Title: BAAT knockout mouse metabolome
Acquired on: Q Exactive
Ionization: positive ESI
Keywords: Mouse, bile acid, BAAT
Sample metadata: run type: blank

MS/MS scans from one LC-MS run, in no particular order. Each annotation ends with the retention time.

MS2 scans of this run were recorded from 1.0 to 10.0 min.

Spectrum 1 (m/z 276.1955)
57.0701   29 "C4H9+" / 161.0959   8 "C11H13O+" / 163.1117   4 / 177.1272   10 "C12H17O+ (loss of C5H9NO)" / 178.1225   9 "C11H16NO+ (loss of C6H10O)" / 217.1584   6 "C15H21O+ (loss of C2H5NO)" / 218.1537   4 "C14H20NO+ (loss of C3H6O)" / 220.1326   2 / 233.1894   12 "C16H25O+ (loss of HNCO)" / 234.1849   100 "C15H24NO+ (loss of C2H2O)" / 276.1956   27 "precursor"
Annotation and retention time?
Composition C17H26NO2+; not identified further. Eluted at 6.7 min.

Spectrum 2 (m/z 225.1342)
59.9212   4 / 93.0445   6 "C5H5N2+" / 113.0814   6 "C4H9N4+" / 120.0555   11 "C6H6N3+" / 161.0823   100 "C8H9N4+ (loss of C2H8O2)" / 179.0929   16 "C8H11N4O+ (loss of C2H6O)" / 193.1082   95 "C9H13N4O+ (loss of CH4O)" / 225.1313   12
What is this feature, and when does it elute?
Composition C10H17N4O2+; not identified further. Eluted at 9.6 min.

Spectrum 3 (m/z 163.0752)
87.8747   5 / 91.0636   12 / 95.0489   8 "C6H7O+ (loss of C4H4O)" / 105.0334   100 "C7H5O+ (loss of C3H6O)" / 163.0750   30 "precursor"
Which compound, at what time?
Ion C10H11O2+, likely [M+H]+ of C10H10O2; structure open. Eluted at 7.7 min.
Possible structures for C10H10O2 [M+H]+ (probability): 34% Allyl benzoate, C=CCOC(=O)c1ccccc1 | 19% Benzoylacetone, CC(=O)CC(=O)c1ccccc1 | 8% 1-(7-methoxycyclohepta-1,3,4,6-tetraen-1-yl)ethanone, COC1=CC=C=CC=C1C(C)=O | 39% none of these

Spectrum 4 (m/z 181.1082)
57.0336   3 / 67.0291   100 "C3H3N2+" / 85.0395   6 "C3H5N2O+ (loss of C5H8N2)" / 99.0554   18 "C4H7N2O+ (loss of C4H6N2)" / 104.1198   3 / 107.0605   3 / 108.0553   6 "C5H6N3+ (loss of C3H7NO)" / 111.0204   5 / 111.0913   4 / 116.9716   8 / 139.0976   4 / 140.0817   4 "C6H10N3O+ (loss of C2H3N)" / 149.0821   90 "C7H9N4+ (loss of CH4O)" / 164.1180   4 / 169.1241   3 / 177.1080   3 / 181.1088   24 "precursor"
What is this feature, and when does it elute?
Ion formula probably C8H13N4O+. Eluted at 9.8 min.

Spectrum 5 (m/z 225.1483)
57.0699   7 "C4H9+" / 58.0653   9 / 60.0808   7 / 79.0542   12 "C6H7+" / 80.0574   7 / 81.0697   4 "C6H9+" / 91.0541   10 "C7H7+" / 91.0648   4 / 92.0580   4 / 93.0699   24 "C7H9+" / 94.0732   18 / 95.0491   4 "C6H7O+" / 119.0489   3 "C8H7O+" / 121.0649   8 "C8H9O+" / 165.0545   10 / 166.0581   12 / 210.1239   4 "C12H18O3+•" / 225.1485   100 "precursor"
What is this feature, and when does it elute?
Composition C13H21O3+; not identified further. Eluted at 6.7 min.

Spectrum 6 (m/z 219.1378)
55.0544   3 / 91.0540   5 "C7H7+" / 91.0657   4 / 107.0490   6 "C7H7O+" / 121.0647   25 "C8H9O+ (loss of C6H10O)" / 123.0439   3 / 131.0855   3 / 135.0439   14 "C8H7O2+ (loss of C6H12)" / 135.0802   7 "C9H11O+ (loss of C5H8O)" / 149.0597   14 "C9H9O2+ (loss of C5H10)" / 149.0958   10 "C10H13O+ (loss of C4H6O)" / 154.9363   2 / 159.0812   3 / 163.0755   14 "C10H11O2+ (loss of C4H8)" / 164.0831   32 "C10H12O2+•" / 177.0908   100 "C11H13O2+ (loss of C3H6)" / 191.1062   7 "C12H15O2+ (loss of C2H4)" / 219.1377   71 "precursor"
Annotation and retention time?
Composition C14H19O2+; not identified further. Eluted at 6.8 min.
Possible structures for C14H18O2 [M+H]+ (probability): 12% 2,2,7,7-tetramethyl-3,6-dihydrofuro[3,2-g][1]benzofuran, CC1(C)Cc2ccc3c(c2O1)OC(C)(C)C3 | 5% 3,8-dimethyl-2,3,4,7,8,9-hexahydropyrano[2,3-g]chromene, CC1COc2cc3c(cc2C1)OCC(C)C3 | 4% 2,2-dimethyl-7-(2-methylprop-2-enoxy)-3H-1-benzofuran, C=C(C)COc1cccc2c1OC(C)(C)C2 | 79% none of these
